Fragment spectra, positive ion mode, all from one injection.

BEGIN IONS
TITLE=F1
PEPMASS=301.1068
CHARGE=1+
60.0128 57
107.0488 111 C7H7O+
109.1011 90
119.0491 131 C8H7O+
121.0644 77 C8H9O+
137.0597 177 C8H9O2+
151.0751 82 C9H11O2+
153.0693 86 C12H9+
163.1124 114
165.0698 96 C13H9+
181.0649 453 C13H9O+
190.7809 82
197.0951 83 C14H13O+
213.0905 411 C14H13O2+
223.0765 179
226.0631 107 C14H10O3+•
227.1283 80
241.0857 673 C15H13O3+
242.0914 89
258.0873 101 C15H14O4+•
301.1063 999 C17H17O5+ precursor
END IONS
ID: Ion C17H17O5+, likely [M+H]+ of C17H16O5; structure open. Class: Stilbenes. RT 576 s.
Possible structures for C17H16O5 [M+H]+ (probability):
0.18 COc1cc(C=Cc2cc(C=O)cc(OC)c2O)ccc1O (in silico)
0.14 COc1cc(C=Cc2cc(C=O)c(O)c(OC)c2)ccc1O
0.68 something else

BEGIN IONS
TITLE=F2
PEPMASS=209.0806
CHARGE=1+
55.0182 307 C3H3O+
59.0491 60
84.9597 107
91.0541 152 C7H7+
93.0336 144
93.0698 189 C7H9+
95.0489 65
103.0541 215 C8H7+
106.0411 351
107.0495 74 C7H7O+
117.0334 106 C8H5O+
121.0648 657 C8H9O+
125.0596 147
131.0490 204 C9H7O+
145.0284 286 C9H5O2+
147.0437 63 C9H7O2+
148.0515 77
149.0596 999 C9H9O2+
150.0630 62
153.0547 157 C8H9O3+
153.0909 124
159.0438 62 C10H7O2+
163.0752 118
177.0545 988 C10H9O3+
178.0586 73
181.0859 222
191.0701 530 C11H11O3+
209.0808 498 C11H13O4+ precursor
END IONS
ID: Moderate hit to Sinapaldehyde, COc1cc(C=CC=O)cc(OC)c1O; C11H12O4 as [M+H]+. The formula is firmer than the structure. (Benzenoids > Phenols). RT 581 s.

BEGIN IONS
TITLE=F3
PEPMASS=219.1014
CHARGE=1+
89.0596 51
91.0536 31 C7H7+
129.0694 54 C10H9+
131.0854 139 C10H11+
141.0699 79 C11H9+
157.0643 88 C11H9O+
159.0803 170 C11H11O+
169.0645 64 C12H9O+
174.0676 184 C11H10O2+•
175.0752 611 C11H11O2+
176.0784 51
186.0669 51
189.0908 673 C12H13O2+
190.0943 66
191.1066 55 C12H15O2+
201.0909 265 C13H13O2+
201.1630 27
202.0936 29
219.1012 999 C13H15O3+ precursor
END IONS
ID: The ion is C13H15O3+. RT 581 s.

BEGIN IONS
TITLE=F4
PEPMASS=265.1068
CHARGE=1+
121.0645 80 C8H9O+
135.0807 96 C9H11O+
145.0654 83 C10H9O+
151.0753 97 C9H11O2+
157.0647 120 C11H9O+
159.0805 266 C11H11O+
161.0592 63 C10H9O2+
161.0965 84 C11H13O+
163.0742 69
165.0544 129 C9H9O3+
165.0908 999 C10H13O2+
166.0990 238 C10H14O2+•
171.0405 57
173.0598 363 C11H9O2+
173.1320 68
176.0832 132 C11H12O2+•
177.0908 585 C11H13O2+
179.0695 60 C10H11O3+
180.0782 378 C10H12O3+•
187.0758 124 C12H11O2+
187.1115 237 C13H15O+
190.0629 114 C11H10O3+•
191.1074 68 C12H15O2+
201.1277 219
205.0857 111 C12H13O3+
208.0733 71
217.0864 82 C13H13O3+
229.1228 74
END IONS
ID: The ion is C14H17O5+. RT 581 s.

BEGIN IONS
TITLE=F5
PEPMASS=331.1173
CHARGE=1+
91.0540 439 C7H7+
98.9841 163
137.0597 698 C8H9O2+
149.0232 138 C8H5O3+
149.0596 319 C9H9O2+
151.0390 59 C8H7O3+
151.0751 477 C9H11O2+
161.0592 352 C10H9O2+
163.0753 115 C10H11O2+
167.0703 218 C9H11O3+
189.0908 168 C12H13O2+
195.0800 57 C14H11O+
209.1170 501
210.1206 96
213.0911 62 C14H13O2+
221.0597 249 C15H9O2+
223.0756 119 C15H11O2+
225.0904 519 C15H13O2+
227.1063 265 C15H15O2+
238.0621 55
241.0854 164 C15H13O3+
253.0856 999 C16H13O3+
254.0901 186
255.1011 223 C16H15O3+
281.0812 66 C17H13O4+
285.1107 206 C17H17O4+
315.0858 104 C17H15O6+
331.1161 234 C18H19O6+ precursor
END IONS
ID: The ion is C18H19O6+. RT 583 s.

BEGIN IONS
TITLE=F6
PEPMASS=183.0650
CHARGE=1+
67.0541 62 C5H7+
72.9370 62
77.0384 222 C6H5+
81.0697 83 C6H9+
95.0491 999 C6H7O+
95.0852 78 C7H11+
97.9686 123
98.9840 226
113.9635 545
123.0438 820 C7H7O2+
123.0802 69
127.0153 60
140.0465 331 C7H8O3+•
141.9589 167
151.0387 99 C8H7O3+
155.0701 412 C8H11O3+
183.0654 186 C9H11O4+ precursor
END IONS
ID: Ion C9H11O4+, likely [M+H]+ of C9H10O4; structure open. RT 586 s.
Possible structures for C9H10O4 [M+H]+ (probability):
0.32 Syringaldehyde, COc1cc(C=O)cc(OC)c1O
0.68 something else

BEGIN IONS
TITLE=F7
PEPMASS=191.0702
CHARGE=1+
57.0701 171
59.0493 999 C3H7O+
103.0544 63 C8H7+
108.9043 56
131.0491 189 C9H7O+
132.0443 82
149.0232 518 C8H5O3+
149.9309 59
150.0262 105
163.0755 128 C10H11O2+
191.0699 268 C11H11O3+ precursor
END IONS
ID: The ion is C11H11O3+. RT 591 s.

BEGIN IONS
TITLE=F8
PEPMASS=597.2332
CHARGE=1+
107.0491 48 C7H7O+
131.0490 121 C9H7O+
137.0599 56 C8H9O2+
147.0436 72
149.0596 45 C9H9O2+
151.0390 55 C8H7O3+
161.0594 83 C10H9O2+
163.0749 79 C10H11O2+
167.0700 455 C9H11O3+
173.0593 63 C11H9O2+
175.0753 43 C11H11O2+
177.0545 45
179.0699 132 C10H11O3+
181.0491 690 C9H9O4+
182.0527 42
187.0751 68 C12H11O2+
191.0699 999 C11H11O3+
192.0732 61
203.0699 54 C12H11O3+
205.0854 46 C12H13O3+
209.0802 56 C11H13O4+
219.1006 49 C13H15O3+
233.0800 70 C13H13O4+
235.0966 63 C13H15O4+
267.1012 69 C17H15O3+
END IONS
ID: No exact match. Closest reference: HDPP-syringaresinol, COc1cc(C(=O)C(CO)Oc2c(OC)cc(C3OCC4C(c5cc(OC)c(O)c(OC)c5)OCC34)cc2OC)cc(OC)c1O ([M+H]+ 643.2385), shifted by -46.0055 (-CH2O2). 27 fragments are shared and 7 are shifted. Formula C32H36O11, [M+H]+. The formula is firmer than the structure. RT 595 s.

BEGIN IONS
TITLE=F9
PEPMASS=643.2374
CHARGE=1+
131.0490 69 C9H7O+
137.0595 60 C8H9O2+
153.0544 49 C8H9O3+
163.0751 48 C10H11O2+
165.0542 58 C9H9O3+
167.0701 451 C9H11O3+
173.0597 86 C11H9O2+
175.0750 40 C11H11O2+
181.0493 897 C9H9O4+
182.0529 51
187.0753 72 C12H11O2+
191.0700 999 C11H11O3+
192.0735 59
193.0493 69
203.0701 41 C12H11O3+
205.0853 59 C12H13O3+
207.0652 85 C11H11O4+
208.0724 78
219.1007 72 C13H15O3+
233.0804 103 C13H13O4+
235.0959 84 C13H15O4+
267.1020 45 C17H15O3+
END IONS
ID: Level 2: HDPP-syringaresinol | C33H38O13 | [M+H]+ | COc1cc(C(=O)C(CO)Oc2c(OC)cc(C3OCC4C(c5cc(OC)c(O)c(OC)c5)OCC34)cc2OC)cc(OC)c1O. RT 595 s.

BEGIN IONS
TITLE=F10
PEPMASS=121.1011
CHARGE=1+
79.0542 999 C6H7+
93.0574 255
93.0697 908 C7H9+
105.0697 277 C8H9+
121.1010 451 C9H13+ precursor
END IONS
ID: The ion is C9H13+. RT 598 s.

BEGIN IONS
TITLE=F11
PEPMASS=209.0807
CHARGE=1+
55.0181 340 C3H3O+
59.0494 95
84.9595 335
85.0285 60
91.0541 143 C7H7+
93.0336 113
93.0698 174 C7H9+
97.0651 62
103.0541 243 C8H7+
106.0413 213
107.0493 90 C7H7O+
117.0336 74 C8H5O+
119.0493 58 C8H7O+
121.0647 590 C8H9O+
125.0595 96
125.9864 63
131.0490 231 C9H7O+
145.0281 361 C9H5O2+
148.0516 67
149.0596 853 C9H9O2+
153.0543 134 C8H9O3+
153.0907 109
159.0443 55 C10H7O2+
163.0753 111
177.0544 999 C10H9O3+
181.0855 268
191.0701 582 C11H11O3+
209.0803 580 C11H13O4+ precursor
END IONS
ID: Tentative: Sinapaldehyde (C11H12O4, [M+H]+), COc1cc(C=CC=O)cc(OC)c1O, or a close isomer. Belongs to Phenols. RT 601 s.

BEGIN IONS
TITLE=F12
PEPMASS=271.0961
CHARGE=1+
59.0493 75 C3H7O+
81.0699 46 C6H9+
95.0853 59
109.1012 46
119.0851 52 C9H11+
121.0647 41 C8H9O+
137.0590 61 C8H9O2+
151.0389 999 C8H7O3+
159.1172 48
165.0697 45 C13H9+
211.0756 99 C14H11O2+
271.0969 246 C16H15O4+ precursor
END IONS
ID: Ion C16H15O4+, likely [M+H]+ of C16H14O4; structure open. RT 606 s.

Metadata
The study covers: Bacteria, Fungi
Mass spectrometer: Q Exactive Plus
Preparation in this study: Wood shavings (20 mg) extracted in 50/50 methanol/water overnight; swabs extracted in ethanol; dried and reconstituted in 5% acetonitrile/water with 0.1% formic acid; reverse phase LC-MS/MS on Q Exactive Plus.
Material: wood shavings extract
Method: reverse phase LC-MS/MS, Q Exactive Plus
Extract: 50% methanol soak
Project: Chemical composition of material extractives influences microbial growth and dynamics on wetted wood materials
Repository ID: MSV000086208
